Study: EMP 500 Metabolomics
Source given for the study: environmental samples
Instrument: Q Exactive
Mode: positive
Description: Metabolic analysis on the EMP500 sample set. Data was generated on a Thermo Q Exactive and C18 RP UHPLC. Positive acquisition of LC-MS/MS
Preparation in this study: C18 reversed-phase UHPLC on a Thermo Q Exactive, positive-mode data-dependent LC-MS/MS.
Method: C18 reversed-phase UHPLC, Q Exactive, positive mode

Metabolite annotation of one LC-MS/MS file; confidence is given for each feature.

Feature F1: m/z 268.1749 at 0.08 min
73.029 / 100 [C3H5O2+]
89.060 / 83 [C4H9O2+]
133.086 / 38 [C6H13O3+]
195.122 / 12 [C8H19O5+ (loss of C3H7NO)]
239.150 / 9 [C10H23O6+ (loss of CH3N)]
90.063 / 7
134.089 / 6
74.032 / 5
177.113 / 4 [C8H17O4+ (loss of C3H9NO2)]
223.119 / 4
ID: C11H26NO6+; most likely C11H22O6 as [M+NH4]+. No structure assigned. Estimated probability 0.99.
Candidates for C11H22O6 [M+NH4]+, with the chance of each: CCOCCOCCOCCOCCOC=O (in silico), p=10% | 3-[2-[2-[2-(2-hydroxyethoxy)ethoxy]ethoxy]ethoxy]propanal, O=CCCOCCOCCOCCOCCO, p=9% | 2-[2-[2-[2-(oxiran-2-ylmethoxy)ethoxy]ethoxy]ethoxy]ethanol, OCCOCCOCCOCCOCC1CO1, p=4% | none of these, p=77%

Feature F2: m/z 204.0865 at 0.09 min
60.045 / 100 [C2H6NO+]
204.087 / 38 [C8H14NO5+ (precursor)]
114.055 / 27 [C5H8NO2+ (loss of C3H6O3)]
96.044 / 19 [C5H6NO+]
97.028 / 16 [C5H5O2+]
126.055 / 16 [C6H8NO2+ (loss of C2H6O3)]
84.044 / 10 [C4H6NO+]
85.028 / 10 [C4H5O2+]
138.055 / 9 [C7H8NO2+ (loss of CH6O3)]
168.066 / 7 [C8H10NO3+ (loss of 2 H2O)]
ID: Composition C8H14NO5+; not identified further. Estimated probability 1.00.

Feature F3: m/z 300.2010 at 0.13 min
89.060 / 100 [C4H9O2+ (*CCOCCO)]
133.086 / 53 [C6H13O3+ (*CCOCCOCCO)]
283.175 / 42 [C12H27O7+ (loss of NH3)]
177.112 / 15
87.044 / 6 [C4H7O2+]
239.149 / 5 [C10H23O6+ (*OCCOCCOCCOCCOCCO)]
195.122 / 4
ID: Best structure, with high confidence: Hexaethylene glycol, OCCOCCOCCOCCOCCOCCO (C12H26O7, [M+NH4]+). Estimated probability 0.95.
Candidates for C12H26O7 [M+NH4]+, with the chance of each: Hexaethylene glycol, OCCOCCOCCOCCOCCOCCO, p=95% | none of these, p=5%

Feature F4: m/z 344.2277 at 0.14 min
89.060 / 100 [C4H9O2+ (*CCOCCO)]
133.086 / 67 [C6H13O3+ (*CCOCCOCCO)]
327.201 / 27 [C14H31O8+ (loss of NH3)]
177.112 / 13 [C8H17O4+ (*CCOCCOCCOCCO)]
163.075 / 7 [C10H11O2+]
105.033 / 7 [C7H5O+]
87.044 / 5 [C4H7O2+]
328.203 / 3
ID: Best structure, with high confidence: heptaethylene glycol, OCCOCCOCCOCCOCCOCCOCCO (C14H30O8, [M+NH4]+). Class: Organooxygen compounds. Estimated probability 0.96.
Candidates for C14H30O8 [M+NH4]+, with the chance of each: heptaethylene glycol, OCCOCCOCCOCCOCCOCCOCCO, p=96% | none of these, p=4%

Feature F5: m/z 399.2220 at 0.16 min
73.029 / 100 [C3H5O2+]
89.060 / 90 [C4H9O2+]
133.086 / 47 [C6H13O3+]
177.112 / 9 [C8H17O4+]
71.086 / 5 [C5H11+]
111.044 / 5 [C6H7O2+]
129.055 / 5 [C6H9O3+]
87.044 / 3
327.200 / 3
117.055 / 2
ID: C17H35O10+; most likely C17H34O10 as [M+H]+. No structure assigned. Estimated probability 0.93.
Candidates for C17H34O10 [M+H]+, with the chance of each: O=COCCOCCOCCOCCOCCOCCOCCOCCO (in silico), p=17% | O=C(O)CCOCCOCCOCCOCCOCCOCCOCCO, p=15% | none of these, p=68%

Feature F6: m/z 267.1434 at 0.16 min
89.060 / 100 [C4H9O2+]
73.029 / 96 [C3H5O2+]
133.086 / 47 [C6H13O3+]
239.149 / 13 [C10H23O6+ (loss of CO)]
195.122 / 7 [C8H19O5+ (loss of C3H4O2)]
177.112 / 5 [C8H17O4+ (loss of C3H6O3)]
151.097 / 4 [C6H15O4+]
107.070 / 3
87.044 / 2
ID: C11H23O7+; most likely C11H22O7 as [M+H]+. No structure assigned. Estimated probability 0.99.
Candidates for C11H22O7 [M+H]+, with the chance of each: O=COCCOCCOCCOCCOCCO (in silico), p=22% | none of these, p=78%

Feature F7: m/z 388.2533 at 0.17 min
89.060 / 100 [C4H9O2+ (*CCOCCO)]
133.086 / 64 [C6H13O3+ (*CCOCCOCCO)]
371.228 / 22 [C16H35O9+ (loss of NH3)]
177.112 / 19 [C8H17O4+ (*CCOCCOCCOCCO)]
87.044 / 7 [C4H7O2+]
74.097 / 2
ID: Best structure, with high confidence: Octaethylene glycol, OCCOCCOCCOCCOCCOCCOCCOCCO (C16H34O9, [M+NH4]+). Estimated probability 0.90.
Candidates for C16H34O9 [M+NH4]+, with the chance of each: Octaethylene glycol, OCCOCCOCCOCCOCCOCCOCCOCCO, p=90% | none of these, p=10%

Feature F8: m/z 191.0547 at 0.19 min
97.028 / 100 [C5H5O2+ (loss of C2H6O4)]
127.039 / 36 [C6H7O3+ (loss of CH2O2 + H2O)]
167.977 / 30
99.044 / 22 [C5H7O2+ (loss of C2H4O4)]
139.982 / 21
69.034 / 20 [C4H5O+]
85.029 / 17 [C4H5O2+]
109.028 / 13 [C6H5O2+ (loss of CH6O4)]
81.034 / 13 [C5H5O+]
116.966 / 12
ID: Composition C7H11O6+; not identified further. Estimated probability 0.99.

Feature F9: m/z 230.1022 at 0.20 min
230.102 / 100 [C10H16NO5+ (precursor)]
212.091 / 28 [C10H14NO4+ (loss of H2O)]
84.960 / 19
104.071 / 18 [C4H10NO2+]
202.107 / 14 [C9H16NO4+ (loss of CO)]
132.065 / 7 [C5H10NO3+ (loss of C5H6O2)]
99.044 / 6 [C5H7O2+]
192.910 / 6
200.092 / 6 [C9H14NO4+ (loss of CH2O)]
184.097 / 6 [C9H14NO3+ (loss of CH2O2)]
ID: Composition C10H16NO5+; not identified further. Estimated probability 0.99.

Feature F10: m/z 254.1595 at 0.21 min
87.044 / 100 [C4H7O2+]
208.955 / 39
131.070 / 14 [C6H11O3+]
219.122 / 9 [C10H19O5+ (loss of H2O + NH3)]
231.035 / 7
185.029 / 6
73.028 / 6 [C3H5O2+]
213.924 / 6
231.972 / 5
84.960 / 4
ID: C10H24NO6+; most likely C10H20O6 as [M+NH4]+. No structure assigned. Estimated probability 0.97.

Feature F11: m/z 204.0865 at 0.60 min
60.045 / 100 [C2H6NO+]
204.087 / 38 [C8H14NO5+ (precursor)]
114.055 / 26 [C5H8NO2+ (loss of C3H6O3)]
96.044 / 20 [C5H6NO+]
97.028 / 19 [C5H5O2+]
126.055 / 18 [C6H8NO2+ (loss of C2H6O3)]
86.096 / 17 [C5H12N+]
85.028 / 13 [C4H5O2+]
84.045 / 11 [C4H6NO+]
138.055 / 8 [C7H8NO2+ (loss of CH6O3)]
ID: Composition C8H14NO5+; not identified further. Estimated probability 0.99.

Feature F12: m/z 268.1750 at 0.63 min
73.029 / 100 [C3H5O2+]
89.060 / 72 [C4H9O2+]
133.086 / 27 [C6H13O3+]
136.062 / 23
195.123 / 14 [C8H19O5+ (loss of C3H7NO)]
224.095 / 12
87.044 / 6 [C4H7O2+]
90.063 / 5
137.046 / 5
239.150 / 5 [C10H23O6+ (loss of CH3N)]
ID: C11H26NO6+; most likely C11H22O6 as [M+NH4]+. No structure assigned. Estimated probability 0.95.
Candidates for C11H22O6 [M+NH4]+, with the chance of each: CCOCCOCCOCCOCCOC=O (in silico), p=10% | 3-[2-[2-[2-(2-hydroxyethoxy)ethoxy]ethoxy]ethoxy]propanal, O=CCCOCCOCCOCCOCCO, p=9% | 2-[2-[2-[2-(oxiran-2-ylmethoxy)ethoxy]ethoxy]ethoxy]ethanol, OCCOCCOCCOCCOCC1CO1, p=4% | none of these, p=77%
